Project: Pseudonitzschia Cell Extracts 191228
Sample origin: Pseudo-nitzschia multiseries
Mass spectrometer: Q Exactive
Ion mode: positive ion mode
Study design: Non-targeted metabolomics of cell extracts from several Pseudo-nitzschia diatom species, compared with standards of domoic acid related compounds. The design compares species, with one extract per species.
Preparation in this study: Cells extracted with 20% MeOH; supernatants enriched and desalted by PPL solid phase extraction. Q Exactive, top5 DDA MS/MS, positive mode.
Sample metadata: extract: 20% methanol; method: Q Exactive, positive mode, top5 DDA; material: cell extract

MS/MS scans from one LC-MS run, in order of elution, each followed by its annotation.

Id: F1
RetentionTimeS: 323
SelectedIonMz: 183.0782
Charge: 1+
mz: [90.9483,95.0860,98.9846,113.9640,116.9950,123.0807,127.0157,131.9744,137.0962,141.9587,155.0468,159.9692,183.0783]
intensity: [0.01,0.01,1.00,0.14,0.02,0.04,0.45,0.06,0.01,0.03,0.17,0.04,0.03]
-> Best structure, with high confidence: Triethyl phosphate, CCOP(=O)(OCC)OCC (C6H15O4P, [M+H]+). Class: Organic phosphoric acids and derivatives. (p = 0.97).
Chance of each structure for C6H15O4P [M+H]+: Triethyl phosphate, CCOP(=O)(OCC)OCC 97%; something else 3%
Peak assignments: 183.0783 = C6H16O4P+ precursor; 155.0468 = C4H12O4P+ (loss of C2H4); 127.0157 = C2H8O4P+ (loss of C4H8); 98.9846 = H4O4P+ (loss of C6H12)

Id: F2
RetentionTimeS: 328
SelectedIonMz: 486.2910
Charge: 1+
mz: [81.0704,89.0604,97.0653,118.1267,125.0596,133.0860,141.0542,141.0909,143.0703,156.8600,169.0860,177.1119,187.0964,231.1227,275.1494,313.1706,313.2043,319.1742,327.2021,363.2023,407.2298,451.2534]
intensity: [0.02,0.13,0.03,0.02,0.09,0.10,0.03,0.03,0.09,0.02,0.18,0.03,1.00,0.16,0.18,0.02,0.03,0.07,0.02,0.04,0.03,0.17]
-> C21H44NO11+; most likely C21H40O11 as [M+NH4]+. No structure assigned. (p = 0.95).
Chance of each structure for C21H40O11 [M+NH4]+: O=C(O)CCCCCC(=O)OCCOCCOCCOCCOCCOCCOCCO (in silico) 16%; something else 84%
Peak assignments: 231.1227 = C11H19O5+; 187.0964 = C9H15O4+; 169.0860 = C9H13O3+; 143.0703 = C7H11O3+; 133.0860 = C6H13O3+; 125.0596 = C7H9O2+; 89.0604 = C4H9O2+

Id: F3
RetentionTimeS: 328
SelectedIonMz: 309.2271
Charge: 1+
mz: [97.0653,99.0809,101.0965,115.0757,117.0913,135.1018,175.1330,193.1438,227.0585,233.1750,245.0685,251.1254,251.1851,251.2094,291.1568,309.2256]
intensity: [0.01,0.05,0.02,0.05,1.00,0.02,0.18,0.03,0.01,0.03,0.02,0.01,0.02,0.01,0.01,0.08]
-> Composition C15H33O6+; not identified further. Class: Organooxygen compounds. (p = 1.00).
Peak assignments: 309.2256 = C15H33O6+ precursor; 175.1330 = C9H19O3+; 117.0913 = C6H13O2+; 115.0757 = C6H11O2+; 99.0809 = C6H11O+

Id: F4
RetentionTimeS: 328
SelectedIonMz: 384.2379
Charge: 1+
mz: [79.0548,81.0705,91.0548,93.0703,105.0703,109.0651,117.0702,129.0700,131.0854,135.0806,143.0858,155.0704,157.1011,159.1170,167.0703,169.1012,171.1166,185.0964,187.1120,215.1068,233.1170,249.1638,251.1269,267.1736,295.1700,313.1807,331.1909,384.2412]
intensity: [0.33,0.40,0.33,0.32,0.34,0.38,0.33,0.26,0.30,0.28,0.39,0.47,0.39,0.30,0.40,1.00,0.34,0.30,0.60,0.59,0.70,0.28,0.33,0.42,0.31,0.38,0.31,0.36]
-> C20H34NO6+; most likely C20H30O6 as [M+NH4]+. No structure assigned. (p = 0.98).
Peak assignments: 384.2412 = C20H34NO6+ precursor; 331.1909 = C20H27O4+ (loss of 2 H2O + NH3); 313.1807 = C20H25O3+ (loss of H9NO3); 295.1700 = C20H23O2+ (loss of H11NO4); 249.1638 = C19H21+; 187.1120 = C13H15O+; 185.0964 = C13H13O+; 171.1166 = C13H15+; 169.1012 = C13H13+; 167.0703 = C9H11O3+; 159.1170 = C12H15+; 157.1011 = C12H13+; 155.0704 = C8H11O3+; 143.0858 = C11H11+; 135.0806 = C9H11O+; 131.0854 = C10H11+; 129.0700 = C10H9+; 117.0702 = C9H9+; 109.0651 = C7H9O+; 105.0703 = C8H9+; 93.0703 = C7H9+; 91.0548 = C7H7+; 81.0705 = C6H9+; 79.0548 = C6H7+

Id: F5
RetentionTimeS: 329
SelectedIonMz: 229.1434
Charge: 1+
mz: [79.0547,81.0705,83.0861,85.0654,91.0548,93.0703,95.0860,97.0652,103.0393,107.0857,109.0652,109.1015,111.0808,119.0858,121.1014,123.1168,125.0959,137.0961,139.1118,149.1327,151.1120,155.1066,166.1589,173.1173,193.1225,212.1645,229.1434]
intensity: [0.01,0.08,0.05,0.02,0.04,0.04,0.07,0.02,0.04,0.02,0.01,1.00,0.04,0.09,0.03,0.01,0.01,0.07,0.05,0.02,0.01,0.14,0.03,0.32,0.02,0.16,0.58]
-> C12H21O4+; most likely C12H20O4 as [M+H]+. No structure assigned. (p = 0.91).
Peak assignments: 229.1434 = C12H21O4+ precursor; 173.1173 = C9H17O3+ (loss of C3H4O); 155.1066 = C9H15O2+ (loss of C3H6O2); 139.1118 = C9H15O+ (loss of C3H6O3); 137.0961 = C9H13O+ (loss of C3H8O3); 119.0858 = C9H11+; 111.0808 = C7H11O+; 109.1015 = C8H13+; 95.0860 = C7H11+; 93.0703 = C7H9+; 91.0548 = C7H7+; 83.0861 = C6H11+; 81.0705 = C6H9+

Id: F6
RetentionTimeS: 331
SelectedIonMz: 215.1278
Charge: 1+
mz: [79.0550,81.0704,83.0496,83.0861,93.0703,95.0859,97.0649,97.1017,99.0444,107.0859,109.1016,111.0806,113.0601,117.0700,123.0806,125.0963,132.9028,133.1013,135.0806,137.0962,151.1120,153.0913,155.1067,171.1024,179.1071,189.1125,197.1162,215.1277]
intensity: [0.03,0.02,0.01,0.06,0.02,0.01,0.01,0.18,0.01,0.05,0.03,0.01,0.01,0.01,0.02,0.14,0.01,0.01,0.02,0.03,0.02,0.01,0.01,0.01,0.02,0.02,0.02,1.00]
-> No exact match. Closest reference: Azelaic acid, O=C(O)CCCCCCCC(=O)O ([M+H]+ 189.1121), shifted by +26.0157 (+C2H2). So [M+H]+ of C11H18O4. The link is tentative.
Peak assignments: 215.1277 = C11H19O4+ precursor; 189.1125 = C9H17O4+ (loss of C2H2); 179.1071 = C11H15O2+ (loss of 2 H2O); 171.1024 = C9H15O3+ (loss of C2H4O); 153.0913 = C9H13O2+ (loss of C2H6O2); 151.1120 = C10H15O+ (loss of CH2O2 + H2O); 137.0962 = C9H13O+ (loss of C2H6O3); 135.0806 = C9H11O+ (loss of C2H8O3); 133.1013 = C10H13+ (loss of CH6O4); 125.0963 = C8H13O+ (loss of C3H6O3); 117.0700 = C9H9+ (loss of C2H10O4); 113.0601 = C6H9O2+; 111.0806 = C7H11O+; 109.1016 = C8H13+; 107.0859 = C8H11+; 99.0444 = C5H7O2+; 97.1017 = C7H13+; 95.0859 = C7H11+; 93.0703 = C7H9+; 83.0861 = C6H11+; 83.0496 = C5H7O+; 81.0704 = C6H9+; 79.0550 = C6H7+

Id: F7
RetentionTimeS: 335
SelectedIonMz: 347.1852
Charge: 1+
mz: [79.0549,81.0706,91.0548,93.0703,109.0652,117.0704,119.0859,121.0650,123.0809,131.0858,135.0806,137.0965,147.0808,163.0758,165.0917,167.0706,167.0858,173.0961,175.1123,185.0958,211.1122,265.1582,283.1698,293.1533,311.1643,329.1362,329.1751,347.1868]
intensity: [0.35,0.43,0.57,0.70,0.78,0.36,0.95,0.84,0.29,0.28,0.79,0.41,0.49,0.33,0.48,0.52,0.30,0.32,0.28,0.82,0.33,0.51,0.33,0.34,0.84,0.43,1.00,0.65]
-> Composition C20H27O5+; not identified further. (p = 0.99).
Peak assignments: 347.1868 = C20H27O5+ precursor; 329.1751 = C20H25O4+ (loss of H2O); 311.1643 = C20H23O3+ (loss of 2 H2O); 283.1698 = C19H23O2+ (loss of CH2O2 + H2O); 211.1122 = C15H15O+; 185.0958 = C13H13O+; 175.1123 = C12H15O+; 173.0961 = C12H13O+; 167.0858 = C13H11+; 167.0706 = C9H11O3+; 165.0917 = C10H13O2+; 163.0758 = C10H11O2+; 147.0808 = C10H11O+; 137.0965 = C9H13O+; 135.0806 = C9H11O+; 131.0858 = C10H11+; 123.0809 = C8H11O+; 121.0650 = C8H9O+; 119.0859 = C9H11+; 117.0704 = C9H9+; 109.0652 = C7H9O+; 93.0703 = C7H9+; 91.0548 = C7H7+; 81.0706 = C6H9+; 79.0549 = C6H7+

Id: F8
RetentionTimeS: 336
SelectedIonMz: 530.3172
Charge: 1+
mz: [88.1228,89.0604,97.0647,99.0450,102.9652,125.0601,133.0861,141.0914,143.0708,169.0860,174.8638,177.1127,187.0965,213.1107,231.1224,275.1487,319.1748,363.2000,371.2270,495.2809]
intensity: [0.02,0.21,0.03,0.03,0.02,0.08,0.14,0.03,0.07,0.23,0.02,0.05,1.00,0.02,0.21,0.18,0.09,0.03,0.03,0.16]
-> C23H48NO12+; most likely C23H44O12 as [M+NH4]+. No structure assigned. (p = 0.98).
Chance of each structure for C23H44O12 [M+NH4]+: O=C(O)CCCCCC(=O)OCCOCCOCCOCCOCCOCCOCCOCCO (in silico) 16%; something else 84%
Peak assignments: 495.2809 = C23H43O11+ (loss of H2O + NH3); 275.1487 = C13H23O6+; 231.1224 = C11H19O5+; 187.0965 = C9H15O4+; 177.1127 = C8H17O4+; 169.0860 = C9H13O3+; 143.0708 = C7H11O3+; 133.0861 = C6H13O3+; 125.0601 = C7H9O2+; 89.0604 = C4H9O2+

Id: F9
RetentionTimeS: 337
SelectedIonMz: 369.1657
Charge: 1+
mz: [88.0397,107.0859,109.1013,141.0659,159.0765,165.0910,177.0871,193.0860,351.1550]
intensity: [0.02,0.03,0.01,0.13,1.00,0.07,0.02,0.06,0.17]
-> Composition C17H25N2O7+; not identified further. Class: Carboxylic acids and derivatives. (p = 0.96).
Peak assignments: 193.0860 = C11H13O3+; 165.0910 = C10H13O2+; 159.0765 = C6H11N2O3+; 141.0659 = C6H9N2O2+

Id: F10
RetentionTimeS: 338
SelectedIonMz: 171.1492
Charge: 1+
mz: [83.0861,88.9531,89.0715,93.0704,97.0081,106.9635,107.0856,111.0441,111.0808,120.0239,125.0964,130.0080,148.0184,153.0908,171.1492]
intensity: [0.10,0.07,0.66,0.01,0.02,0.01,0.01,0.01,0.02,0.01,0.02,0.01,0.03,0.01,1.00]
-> C9H19N2O+; most likely C9H18N2O as [M+H]+. No structure assigned. (p = 0.93).
Chance of each structure for C9H18N2O [M+H]+: 2-amino-N-cyclohexylpropanamide, CC(N)C(=O)NC1CCCCC1 8%; 2-(methylamino)-N-(1-methylcyclopentyl)acetamide, CNCC(=O)NC1(C)CCCC1 4%; 1-Cyclohexyl-3-ethylurea, CCNC(=O)NC1CCCCC1 4%; something else 84%
Peak assignments: 171.1492 = C9H19N2O+ precursor; 89.0715 = C3H9N2O+ (loss of C6H10); 83.0861 = C6H11+ (loss of C3H8N2O)

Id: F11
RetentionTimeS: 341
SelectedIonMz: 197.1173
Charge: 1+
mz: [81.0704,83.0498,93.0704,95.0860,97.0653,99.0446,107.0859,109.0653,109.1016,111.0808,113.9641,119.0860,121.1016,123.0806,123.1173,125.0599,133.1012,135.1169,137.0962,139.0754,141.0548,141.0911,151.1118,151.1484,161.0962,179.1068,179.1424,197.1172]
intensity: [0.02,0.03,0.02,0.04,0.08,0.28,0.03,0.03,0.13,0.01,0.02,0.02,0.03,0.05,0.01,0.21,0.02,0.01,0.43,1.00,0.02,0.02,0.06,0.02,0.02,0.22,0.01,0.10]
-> Composition C11H17O3+; not identified further. (p = 1.00).
Peak assignments: 197.1172 = C11H17O3+ precursor; 179.1068 = C11H15O2+ (loss of H2O); 151.1118 = C10H15O+ (loss of CH2O2); 139.0754 = C8H11O2+ (loss of C3H6O); 137.0962 = C9H13O+ (loss of C2H4O2); 125.0599 = C7H9O2+ (loss of C4H8O); 123.0806 = C8H11O+ (loss of C3H6O2); 109.1016 = C8H13+ (loss of C3H4O3); 99.0446 = C5H7O2+ (loss of C6H10O); 97.0653 = C6H9O+; 95.0860 = C7H11+

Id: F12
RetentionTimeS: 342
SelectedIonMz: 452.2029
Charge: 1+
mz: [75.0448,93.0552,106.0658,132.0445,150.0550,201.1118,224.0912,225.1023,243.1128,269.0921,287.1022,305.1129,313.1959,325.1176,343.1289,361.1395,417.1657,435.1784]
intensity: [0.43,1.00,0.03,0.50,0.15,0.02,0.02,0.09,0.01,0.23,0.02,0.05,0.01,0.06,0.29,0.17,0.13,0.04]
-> C21H30N3O8+; most likely C21H26N2O8 as [M+NH4]+. No structure assigned. Class: Benzene and substituted derivatives. (p = 0.93).
Chance of each structure for C21H26N2O8 [M+NH4]+: O=C(Nc1ccc(Cc2ccc(NC(=O)OCC(O)CO)cc2)cc1)OCC(O)CO (in silico) 21%; O=C(Nc1ccc(Cc2ccc(NC(=O)OC(CO)CO)cc2)cc1)OC(CO)CO 6%; something else 73%
Peak assignments: 417.1657 = C21H25N2O7+ (loss of H2O + NH3); 361.1395 = C18H21N2O6+ (loss of C3H9NO2); 343.1289 = C18H19N2O5+; 225.1023 = C14H13N2O+; 150.0550 = C8H8NO2+; 132.0445 = C8H6NO+; 93.0552 = C3H9O3+; 75.0448 = C3H7O2+

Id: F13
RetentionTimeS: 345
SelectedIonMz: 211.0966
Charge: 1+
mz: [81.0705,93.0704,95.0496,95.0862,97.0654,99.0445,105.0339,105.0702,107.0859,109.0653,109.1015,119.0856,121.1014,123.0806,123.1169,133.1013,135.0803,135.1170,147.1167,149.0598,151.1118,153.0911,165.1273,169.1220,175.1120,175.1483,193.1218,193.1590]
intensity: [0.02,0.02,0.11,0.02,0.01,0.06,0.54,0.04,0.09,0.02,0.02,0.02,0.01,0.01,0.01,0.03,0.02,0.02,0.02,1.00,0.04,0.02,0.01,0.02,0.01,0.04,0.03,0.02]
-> C11H15O4+; most likely C11H14O4 as [M+H]+. No structure assigned. Class: Benzene and substituted derivatives. (p = 0.99).
Chance of each structure for C11H14O4 [M+H]+: 2-(2-Hydroxyethoxy)ethyl benzoate, O=C(OCCOCCO)c1ccccc1 37%; something else 63%
Peak assignments: 149.0598 = C9H9O2+ (loss of C2H6O2); 107.0859 = C8H11+; 105.0339 = C7H5O+; 99.0445 = C5H7O2+; 95.0496 = C6H7O+

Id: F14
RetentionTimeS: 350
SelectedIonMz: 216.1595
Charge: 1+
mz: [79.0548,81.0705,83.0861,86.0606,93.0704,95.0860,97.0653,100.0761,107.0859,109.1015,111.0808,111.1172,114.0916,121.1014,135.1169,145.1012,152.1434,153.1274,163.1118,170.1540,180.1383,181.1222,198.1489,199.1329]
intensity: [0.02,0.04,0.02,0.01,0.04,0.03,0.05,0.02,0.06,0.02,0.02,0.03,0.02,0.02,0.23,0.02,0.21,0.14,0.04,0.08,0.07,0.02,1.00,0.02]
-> C11H22NO3+; most likely C11H21NO3 as [M+H]+. No structure assigned. (p = 1.00).
Chance of each structure for C11H21NO3 [M+H]+: 11-amino-11-oxoundecanoic acid, NC(=O)CCCCCCCCCC(=O)O (in silico) 19%; 11-amino-2-oxoundecanoic acid, NCCCCCCCCCC(=O)C(=O)O 3%; something else 78%
Peak assignments: 198.1489 = C11H20NO2+ (loss of H2O); 180.1383 = C11H18NO+ (loss of 2 H2O); 170.1540 = C10H20NO+ (loss of CH2O2); 163.1118 = C11H15O+ (loss of 2 H2O + NH3); 153.1274 = C10H17O+ (loss of CH5NO2); 152.1434 = C10H18N+ (loss of CH2O2 + H2O); 135.1169 = C10H15+ (loss of CH7NO3); 107.0859 = C8H11+; 97.0653 = C6H9O+; 93.0704 = C7H9+

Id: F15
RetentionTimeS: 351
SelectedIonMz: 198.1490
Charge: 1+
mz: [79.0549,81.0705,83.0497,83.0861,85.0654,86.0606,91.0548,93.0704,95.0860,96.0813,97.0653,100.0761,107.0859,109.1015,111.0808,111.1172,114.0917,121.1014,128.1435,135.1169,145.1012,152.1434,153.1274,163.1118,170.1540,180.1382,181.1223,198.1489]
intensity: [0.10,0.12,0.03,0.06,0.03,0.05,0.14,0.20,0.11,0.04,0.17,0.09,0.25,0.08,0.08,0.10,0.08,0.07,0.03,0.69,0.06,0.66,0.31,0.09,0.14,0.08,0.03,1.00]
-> Composition C11H20NO2+; not identified further. (p = 1.00).
Peak assignments: 198.1489 = C11H20NO2+ precursor; 181.1223 = C11H17O2+ (loss of NH3); 180.1382 = C11H18NO+ (loss of H2O); 170.1540 = C10H20NO+ (loss of CO); 163.1118 = C11H15O+ (loss of H2O + NH3); 153.1274 = C10H17O+ (loss of CH3NO); 152.1434 = C10H18N+ (loss of CH2O2); 145.1012 = C11H13+ (loss of 2 H2O + NH3); 135.1169 = C10H15+ (loss of CH5NO2); 128.1435 = C8H18N+ (loss of C3H2O2); 121.1014 = C9H13+ (loss of C2H7NO2); 114.0917 = C6H12NO+ (loss of C5H8O); 111.1172 = C8H15+ (loss of C3H5NO2); 111.0808 = C7H11O+ (loss of C4H9NO); 109.1015 = C8H13+ (loss of C3H7NO2); 107.0859 = C8H11+ (loss of C3H9NO2); 100.0761 = C5H10NO+ (loss of C6H10O); 97.0653 = C6H9O+; 96.0813 = C6H10N+; 95.0860 = C7H11+; 93.0704 = C7H9+; 91.0548 = C7H7+; 86.0606 = C4H8NO+; 85.0654 = C5H9O+; 83.0861 = C6H11+; 83.0497 = C5H7O+; 81.0705 = C6H9+; 79.0549 = C6H7+

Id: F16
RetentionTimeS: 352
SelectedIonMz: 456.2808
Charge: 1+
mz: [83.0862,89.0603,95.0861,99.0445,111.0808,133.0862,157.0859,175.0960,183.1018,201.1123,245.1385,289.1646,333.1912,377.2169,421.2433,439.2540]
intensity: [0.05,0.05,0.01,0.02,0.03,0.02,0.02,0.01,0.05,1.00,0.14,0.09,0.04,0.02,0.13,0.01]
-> C20H42NO10+; most likely C20H38O10 as [M+NH4]+. No structure assigned. (p = 0.99).
Chance of each structure for C20H38O10 [M+NH4]+: O=C(O)CCCCCCC(=O)OCCOCCOCCOCCOCCOCCO (in silico) 18%; something else 82%
Peak assignments: 421.2433 = C20H37O9+ (loss of H2O + NH3); 245.1385 = C12H21O5+; 201.1123 = C10H17O4+; 183.1018 = C10H15O3+; 89.0603 = C4H9O2+; 83.0862 = C6H11+

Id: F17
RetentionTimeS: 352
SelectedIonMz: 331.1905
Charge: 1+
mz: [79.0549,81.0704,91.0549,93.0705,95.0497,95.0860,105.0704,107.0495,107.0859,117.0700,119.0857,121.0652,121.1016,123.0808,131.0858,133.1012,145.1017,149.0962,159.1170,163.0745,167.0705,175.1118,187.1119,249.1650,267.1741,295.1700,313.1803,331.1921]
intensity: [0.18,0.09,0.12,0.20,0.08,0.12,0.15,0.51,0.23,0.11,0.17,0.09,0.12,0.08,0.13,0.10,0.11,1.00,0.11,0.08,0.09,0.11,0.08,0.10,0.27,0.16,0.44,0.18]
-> Composition C20H27O4+; not identified further. (p = 1.00).
Peak assignments: 331.1921 = C20H27O4+ precursor; 313.1803 = C20H25O3+ (loss of H2O); 295.1700 = C20H23O2+ (loss of 2 H2O); 267.1741 = C19H23O+ (loss of CH2O2 + H2O); 249.1650 = C19H21+ (loss of CH6O4); 187.1119 = C13H15O+; 175.1118 = C12H15O+; 167.0705 = C9H11O3+; 159.1170 = C12H15+; 149.0962 = C10H13O+; 145.1017 = C11H13+; 133.1012 = C10H13+; 131.0858 = C10H11+; 123.0808 = C8H11O+; 121.1016 = C9H13+; 121.0652 = C8H9O+; 119.0857 = C9H11+; 117.0700 = C9H9+; 107.0859 = C8H11+; 107.0495 = C7H7O+; 105.0704 = C8H9+; 95.0860 = C7H11+; 95.0497 = C6H7O+; 93.0705 = C7H9+; 91.0549 = C7H7+; 81.0704 = C6H9+; 79.0549 = C6H7+

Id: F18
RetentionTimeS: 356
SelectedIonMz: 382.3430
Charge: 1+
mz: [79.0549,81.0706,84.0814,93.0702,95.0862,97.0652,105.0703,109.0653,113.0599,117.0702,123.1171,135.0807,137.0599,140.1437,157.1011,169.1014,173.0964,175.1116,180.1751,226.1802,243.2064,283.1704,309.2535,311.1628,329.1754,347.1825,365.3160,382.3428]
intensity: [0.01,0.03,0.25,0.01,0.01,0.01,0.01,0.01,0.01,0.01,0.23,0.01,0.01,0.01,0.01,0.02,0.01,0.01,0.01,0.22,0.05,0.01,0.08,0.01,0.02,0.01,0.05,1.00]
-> C22H44N3O2+; most likely C22H43N3O2 as [M+H]+. No structure assigned. Class: Fatty Acyls. (p = 0.94).
Peak assignments: 382.3428 = C22H44N3O2+ precursor; 226.1802 = C13H24NO2+; 180.1751 = C12H22N+; 169.1014 = C13H13+; 140.1437 = C9H18N+; 123.1171 = C9H15+; 113.0599 = C6H9O2+; 109.0653 = C7H9O+; 95.0862 = C7H11+; 93.0702 = C7H9+; 84.0814 = C5H10N+; 81.0706 = C6H9+; 79.0549 = C6H7+

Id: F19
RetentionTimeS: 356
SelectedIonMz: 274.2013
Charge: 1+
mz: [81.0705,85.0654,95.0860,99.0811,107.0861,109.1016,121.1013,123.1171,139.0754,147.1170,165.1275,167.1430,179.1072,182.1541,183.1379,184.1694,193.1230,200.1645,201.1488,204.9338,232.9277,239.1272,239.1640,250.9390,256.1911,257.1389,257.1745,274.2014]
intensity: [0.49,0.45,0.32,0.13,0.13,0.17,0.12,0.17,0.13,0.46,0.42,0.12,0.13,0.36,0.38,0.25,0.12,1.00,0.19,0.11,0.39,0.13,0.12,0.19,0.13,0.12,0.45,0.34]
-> Composition C14H28NO4+; not identified further. (p = 0.99).
Peak assignments: 274.2014 = C14H28NO4+ precursor; 257.1745 = C14H25O4+ (loss of NH3); 256.1911 = C14H26NO3+ (loss of H2O); 239.1640 = C14H23O3+ (loss of H2O + NH3); 201.1488 = C11H21O3+ (loss of C3H7NO); 200.1645 = C11H22NO2+ (loss of C3H6O2); 193.1230 = C12H17O2+ (loss of C2H11NO2); 184.1694 = C11H22NO+ (loss of C3H6O3); 183.1379 = C11H19O2+ (loss of C3H9NO2); 182.1541 = C11H20NO+ (loss of C3H8O3); 179.1072 = C11H15O2+ (loss of C3H13NO2); 167.1430 = C11H19O+; 165.1275 = C11H17O+; 147.1170 = C11H15+; 139.0754 = C8H11O2+; 123.1171 = C9H15+; 121.1013 = C9H13+; 109.1016 = C8H13+; 107.0861 = C8H11+; 99.0811 = C6H11O+; 95.0860 = C7H11+; 85.0654 = C5H9O+; 81.0705 = C6H9+

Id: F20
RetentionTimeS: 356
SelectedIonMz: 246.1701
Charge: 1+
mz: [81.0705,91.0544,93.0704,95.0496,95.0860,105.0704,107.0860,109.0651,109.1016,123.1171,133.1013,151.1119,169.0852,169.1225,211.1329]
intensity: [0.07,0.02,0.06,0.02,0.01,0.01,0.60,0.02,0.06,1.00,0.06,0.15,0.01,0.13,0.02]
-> Composition C12H24NO4+; not identified further. (p = 1.00).
Peak assignments: 169.1225 = C10H17O2+ (loss of C2H7NO2); 151.1119 = C10H15O+ (loss of C2H9NO3); 133.1013 = C10H13+; 123.1171 = C9H15+; 109.1016 = C8H13+; 107.0860 = C8H11+; 93.0704 = C7H9+; 81.0705 = C6H9+

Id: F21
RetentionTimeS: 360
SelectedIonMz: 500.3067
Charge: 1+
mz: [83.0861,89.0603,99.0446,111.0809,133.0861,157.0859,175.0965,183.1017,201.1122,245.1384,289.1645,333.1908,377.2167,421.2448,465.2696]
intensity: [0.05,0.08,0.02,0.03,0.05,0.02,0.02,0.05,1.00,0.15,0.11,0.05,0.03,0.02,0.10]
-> C22H46NO11+; most likely C22H42O11 as [M+NH4]+. No structure assigned. (p = 0.97).
Peak assignments: 465.2696 = C22H41O10+ (loss of H2O + NH3); 245.1384 = C12H21O5+; 201.1122 = C10H17O4+; 183.1017 = C10H15O3+; 133.0861 = C6H13O3+; 89.0603 = C4H9O2+; 83.0861 = C6H11+

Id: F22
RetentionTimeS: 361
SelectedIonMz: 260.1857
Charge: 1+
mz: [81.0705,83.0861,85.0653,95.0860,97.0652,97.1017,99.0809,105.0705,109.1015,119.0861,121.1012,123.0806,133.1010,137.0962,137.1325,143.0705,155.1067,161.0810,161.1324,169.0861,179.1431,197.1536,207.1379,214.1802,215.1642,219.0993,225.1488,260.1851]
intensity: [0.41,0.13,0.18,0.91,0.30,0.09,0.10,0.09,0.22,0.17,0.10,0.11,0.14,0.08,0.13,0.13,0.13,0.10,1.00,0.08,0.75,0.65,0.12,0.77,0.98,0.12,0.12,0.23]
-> Composition C13H26NO4+; not identified further. (p = 0.99).
Peak assignments: 260.1851 = C13H26NO4+ precursor; 225.1488 = C13H21O3+ (loss of H2O + NH3); 215.1642 = C12H23O3+ (loss of CH3NO); 214.1802 = C12H24NO2+ (loss of CH2O2); 207.1379 = C13H19O2+ (loss of 2 H2O + NH3); 197.1536 = C12H21O2+ (loss of CH5NO2); 179.1431 = C12H19O+ (loss of CH7NO3); 161.1324 = C12H17+ (loss of CH9NO4); 161.0810 = C7H13O4+ (loss of C6H13N); 155.1067 = C9H15O2+; 143.0705 = C7H11O3+; 137.1325 = C10H17+; 137.0962 = C9H13O+; 133.1010 = C10H13+; 123.0806 = C8H11O+; 121.1012 = C9H13+; 119.0861 = C9H11+; 109.1015 = C8H13+; 105.0705 = C8H9+; 99.0809 = C6H11O+; 97.1017 = C7H13+; 97.0652 = C6H9O+; 95.0860 = C7H11+; 85.0653 = C5H9O+; 83.0861 = C6H11+; 81.0705 = C6H9+
